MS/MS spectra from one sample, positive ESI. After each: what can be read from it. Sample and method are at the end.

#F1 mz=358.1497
- 341.159 <113>
- 341.124 <609> "C16H21O8+"
- 340.136 <130>
- 323.149 <286>
- 323.113 <999> "C16H19O7+"
- 323.076 <106>
- 305.138 <282>
- 305.102 <522> "C16H17O6+"
- 295.118 <386> "C15H19O6+"
- 287.128 <160>
- 287.092 <155> "C16H15O5+"
- 281.103 <114> "C14H17O6+"
- 277.142 <112>
- 277.107 <566> "C15H17O5+"
- 263.092 <152> "C14H15O5+"
- 261.112 <96> "C15H17O4+"
- 259.133 <181>
- 259.096 <297> "C15H15O4+"
- 249.112 <171> "C14H17O4+"
- 245.081 <99> "C14H13O4+"
- 235.096 <148> "C13H15O4+"
- 233.117 <115> "C14H17O3+"
- 231.102 <261> "C14H15O3+"
- 219.102 <96> "C13H15O3+"
- 217.121 <95>
- 217.086 <199> "C13H13O3+"
- 215.107 <131> "C14H15O2+"
- 213.091 <100> "C14H13O2+"
- 203.107 <164> "C13H15O2+"
- 203.071 <91>
- 191.107 <96> "C12H15O2+"
- 189.091 <149> "C12H13O2+"
- 187.112 <113> "C13H15O+"
- 173.096 <111> "C12H13O+"
- 161.096 <107> "C11H13O+"
- 159.117 <96> "C12H15+"
What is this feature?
The ion is C16H24NO8+. (p = 1.00). Elutes at 202 s.

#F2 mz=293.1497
- 293.151 <999> "precursor"
- 276.124 <86> "C15H18NO4+"
- 275.139 <329> "C15H19N2O3+"
- 275.103 <87>
- 261.123 <167> "C14H17N2O3+"
- 258.112 <31> "C15H16NO3+"
- 257.186 <103>
- 249.160 <51> "C14H21N2O2+"
- 248.128 <120> "C14H18NO3+"
- 247.144 <118> "C14H19N2O2+"
- 247.106 <32>
- 243.114 <25> "C14H15N2O2+"
- 234.113 <79> "C13H16NO3+"
- 233.129 <187> "C13H17N2O2+"
- 232.133 <26> "C14H18NO2+"
- 231.151 <24>
- 230.118 <56> "C14H16NO2+"
- 217.134 <46> "C13H17N2O+"
- 206.081 <27> "C11H12NO3+"
- 205.099 <39>
- 204.139 <38> "C13H18NO+"
- 202.124 <25>
- 201.123 <111> "C9H17N2O3+"
- 190.086 <24> "C11H12NO2+"
- 178.110 <26>
- 169.097 <31> "C8H13N2O2+"
- 163.090 <64>
- 162.091 <62> "C10H12NO+"
- 150.091 <24> "C9H12NO+"
- 145.086 <38> "C7H13O3+"
- 136.076 <37> "C8H10NO+"
- 134.080 <37>
- 131.071 <34> "C6H11O3+"
- 124.076 <44> "C7H10NO+"
- 84.081 <86> "C5H10N+"
- 75.027 <32>
Best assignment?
The ion is C15H21N2O4+. (p = 0.99). Elutes at 202 s.

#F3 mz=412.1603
- 395.134 <852> "C19H23O9+"
- 394.152 <258>
- 394.051 <120>
- 377.162 <264>
- 377.124 <999> "C19H21O8+"
- 377.086 <142>
- 376.140 <121> "C19H22NO7+"
- 359.151 <293>
- 359.113 <648> "C19H19O7+"
- 349.130 <380>
- 341.139 <168>
- 341.102 <213> "C19H17O6+"
- 331.154 <150>
- 331.118 <594> "C18H19O6+"
- 317.103 <136> "C17H17O6+"
- 313.144 <199>
- 313.107 <354> "C18H17O5+"
- 303.123 <195> "C17H19O5+"
- 295.132 <126>
- 287.128 <172> "C17H19O4+"
- 285.112 <314> "C17H17O4+"
- 271.097 <135> "C16H15O4+"
- 269.117 <140> "C17H17O3+"
- 267.102 <122> "C17H15O3+"
- 257.117 <127> "C16H17O3+"
- 253.123 <116> "C17H17O2+"
- 243.102 <144> "C15H15O3+"
- 241.123 <149> "C16H17O2+"
- 239.107 <140> "C16H15O2+"
- 229.086 <113> "C14H13O3+"
- 227.107 <145> "C15H15O2+"
- 215.106 <108> "C14H15O2+"
- 211.112 <117> "C15H15O+"
- 201.092 <122> "C13H13O2+"
- 199.112 <109> "C14H15O+"
- 103.039 <236> "C4H7O3+"
What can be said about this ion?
Likely formula C19H22O9 ([M+NH4]+, ion C19H26NO9+). (p = 0.95). Elutes at 204 s.

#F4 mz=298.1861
- 281.159 <26>
- 280.118 <12>
- 263.149 <125> "C12H23O6+"
- 235.118 <10>
- 223.118 <22>
- 177.112 <13>
- 175.097 <40>
- 161.081 <13>
- 133.086 <78>
- 131.070 <82> "C6H11O3+"
- 117.055 <300> "C5H9O3+"
- 113.060 <999> "C6H9O2+"
- 103.075 <58> "C5H11O2+"
- 103.039 <47> "C4H7O3+"
- 89.060 <87> "C4H9O2+"
- 87.044 <110> "C4H7O2+"
Identity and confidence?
Likely formula C12H24O7 ([M+NH4]+, ion C12H28NO7+). (p = 0.98). Elutes at 204 s.
Ranked candidates for C12H24O7 [M+NH4]+: O=C(CCOCCOCCOCCO)OCCCO (in silico) 0.13; not listed 0.87

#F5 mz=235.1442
- 235.145 <796> "precursor"
- 218.119 <17>
- 218.082 <21>
- 217.134 <125> "C13H17N2O+"
- 217.107 <180>
- 217.062 <16>
- 203.118 <999> "C12H15N2O+"
- 200.099 <17>
- 199.096 <25>
- 190.122 <20>
- 190.086 <33>
- 189.089 <25>
- 188.095 <31>
- 175.123 <44> "C11H15N2+"
- 175.074 <20>
- 173.081 <414>
- 161.096 <21>
- 155.070 <260>
- 147.081 <25>
- 147.066 <25>
- 146.084 <31>
- 137.096 <26>
- 129.055 <100>
- 124.076 <37>
- 119.085 <18>
- 111.044 <252> "C6H7O2+"
- 109.102 <18>
- 107.070 <18>
- 107.049 <18>
- 105.070 <16>
- 101.060 <143> "C5H9O2+"
- 95.086 <16>
- 93.070 <16>
- 89.060 <29>
- 86.097 <49> "C5H12N+"
- 83.049 <61> "C5H7O+"
What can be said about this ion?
The ion is C13H19N2O2+. (p = 0.98). Elutes at 204 s.

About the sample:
Source given for the study: Ocean Environmental Samples
MS platform: Q Exactive
This injection: method: Q Exactive
Title: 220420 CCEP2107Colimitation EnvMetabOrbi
